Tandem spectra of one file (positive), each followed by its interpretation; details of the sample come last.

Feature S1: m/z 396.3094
strong (>30%): 128.070 [C6H10NO2+]
medium (5-30%): 378.301 [C23H40NO3+ (H2O lost)] 172.060 [C7H10NO4+] 140.070 [C7H10NO2+]
weak (<5%): 154.050 [C7H8NO3+]
Annotation?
Ion formula C23H42NO4+; adduct and structure open. Estimated probability 1.00. RT = 9.4 min

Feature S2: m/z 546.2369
strong (>30%): 263.117 [C17H15N2O+] 238.122 [C16H16NO+] 105.034 [C7H5O+]
medium (5-30%): 239.125 117.070 [C9H9+]
Best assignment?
Ion formula C34H32N3O4+; adduct and structure open. Estimated probability 0.98. RT = 9.4 min

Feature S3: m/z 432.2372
strong (>30%): 233.153 [C15H21O2+ (C9H13NO4 lost)] 187.148 [C14H19+]
medium (5-30%): 234.156 215.142 [C15H19O+] 205.158 [C14H21O+] 191.106 [C12H15O2+] 189.163 [C14H21+] 147.116 [C11H15+] 145.101 [C11H13+] 133.101 [C10H13+] 119.085 [C9H11+] 105.070 [C8H9+] 95.086 [C7H11+] 81.070 [C6H9+]
weak (<5%): 188.151 159.116 [C12H15+] 131.085 [C10H11+] 107.086 [C8H11+]
Identity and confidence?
Ion C24H34NO6+, likely [M+NH4]+ of C24H30O6; structure open. Estimated probability 0.98. RT = 9.4 min

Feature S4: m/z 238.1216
strong (>30%): 238.122 [C16H16NO+ (precursor)] 117.070 [C9H9+ (C7H7NO lost)] 105.034 [C7H5O+ (C9H11N lost)]
medium (5-30%): 163.075 122.060 [C7H8NO+ (C9H8 lost)] 59.050 [C3H7O+ (C13H9N lost)]
weak (<5%): 118.073
Best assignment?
Ion formula C16H16NO+; adduct and structure open. Possibly formed in the source. Estimated probability 0.96. May be an in-source fragment of S2. RT = 9.4 min

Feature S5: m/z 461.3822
strong (>30%): 389.340 [C26H45O2+ (H8O4 lost)] 149.132 [C11H17+] 135.116 [C10H15+] 121.101 [C9H13+] 109.101 [C8H13+] 95.086 [C7H11+] 81.070 [C6H9+] 67.055 [C5H7+]
medium (5-30%): 408.355 407.353 [C26H47O3+ (3 H2O lost)] 390.347 [C26H46O2+•] 371.332 [C26H43O+ (H10O5 lost)] 263.200 235.205 [C16H27O+] 225.184 [C14H25O2+] 219.175 [C15H23O+] 209.153 [C13H21O2+] 197.190 [C13H25O+] 173.133 [C13H17+] 163.149 [C12H19+] 147.116 [C11H15+] 137.132 [C10H17+] 133.101 [C10H13+] 123.117 [C9H15+] 119.085 [C9H11+] 111.081 [C7H11O+] 107.086 [C8H11+] 105.070 [C8H9+] 97.101 [C7H13+] 93.070 [C7H9+] 91.054 [C7H7+] 83.086 [C6H11+] 79.055 [C6H7+] 71.086 [C5H11+] 69.070 [C5H9+] 57.070 [C4H9+]
What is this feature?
Ion C26H53O6+, likely [M+H]+ of C26H52O6; structure open. Estimated probability 0.94. RT = 9.4 min.
Ranked candidates for C26H52O6 [M+H]+: CCCCCCCCCC(O)C(O)CCC(O)C(O)CCCCCCCCCCC(=O)O (in silico) (0.09); 2,16,17,21-tetrahydroxyhexacosanoic acid, CCCCCC(O)CCCC(O)C(O)CCCCCCCCCCCCCC(O)C(=O)O (0.05); other (0.86)

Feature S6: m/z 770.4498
strong (>30%): 173.153 [C10H21O2+] 87.081 [C5H11O+ from *C(O)C(C)CC] 69.070 [C5H9+]
medium (5-30%): 261.133 [C12H21O6+] 229.142 [C12H21O4+ from *C(=O)C(OC(=O)C(O)C(C)CC)C(C)CC] 165.076 [C6H13O5+ from *CC(O)C(O)C(O)C(O)CO] 147.065 [C6H11O4+] 129.054 [C6H9O3+] 111.044 [C6H7O2+] 69.034 [C4H5O+]
weak (<5%): 133.086 [C6H13O3+ from *OC(=O)C(O)C(C)CC] 97.065 [C6H9O+]
Best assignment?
[M+NH4]+, C36H64O16, CCC(C)C(O)C(=O)OC(C(=O)OC(C(=O)OC(C(=O)OC(C(=O)OCC(O)C(O)C(O)C(O)CO)C(C)CC)C(C)CC)C(C)CC)C(C)CC, Hormonemate [level 2]. Compound class: Organic acids and derivatives > Peptidomimetics. RT = 9.5 min

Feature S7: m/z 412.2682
strong (>30%): 233.153 [C15H21O2+ (C7H17NO4 lost)] 187.147 [C14H19+]
medium (5-30%): 234.157 215.143 [C15H19O+ (C7H19NO5 lost)] 189.164 [C14H21+] 147.117 [C11H15+] 145.101 [C11H13+] 95.086 [C7H11+] 93.070 [C7H9+] 81.070 [C6H9+]
weak (<5%): 251.162 131.085 [C10H11+]
Best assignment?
Ion C22H38NO6+, likely [M+NH4]+ of C22H34O6; structure open. Class: Prenol lipids. Estimated probability 0.99. RT = 9.6 min

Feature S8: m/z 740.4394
strong (>30%): 173.153 [C10H21O2+] 87.081 [C5H11O+] 69.070 [C5H9+]
medium (5-30%): 345.191 [C17H29O7+] 231.123 [C11H19O5+] 203.127 [C10H19O4+] 99.044 [C5H7O2+]
weak (<5%): 135.065 [C5H11O4+] 133.086 [C6H13O3+] 69.034 [C4H5O+]
Annotation?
Level 3: related to the [M+NH4]+ ion of Hormonemate, CCC(C)C(O)C(=O)OC(C(=O)OC(C(=O)OC(C(=O)OC(C(=O)OCC(O)C(O)C(O)C(O)CO)C(C)CC)C(C)CC)C(C)CC)C(C)CC, with -CH2O (-30.0106 Da). So [M+NH4]+ of C35H62O15. Treat the relationship as a lead only. RT = 9.7 min

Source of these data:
The study covers: Bacteria, Fungi
MS platform: Q Exactive Plus
Setting: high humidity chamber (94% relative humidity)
Material: building material coupon swab
Data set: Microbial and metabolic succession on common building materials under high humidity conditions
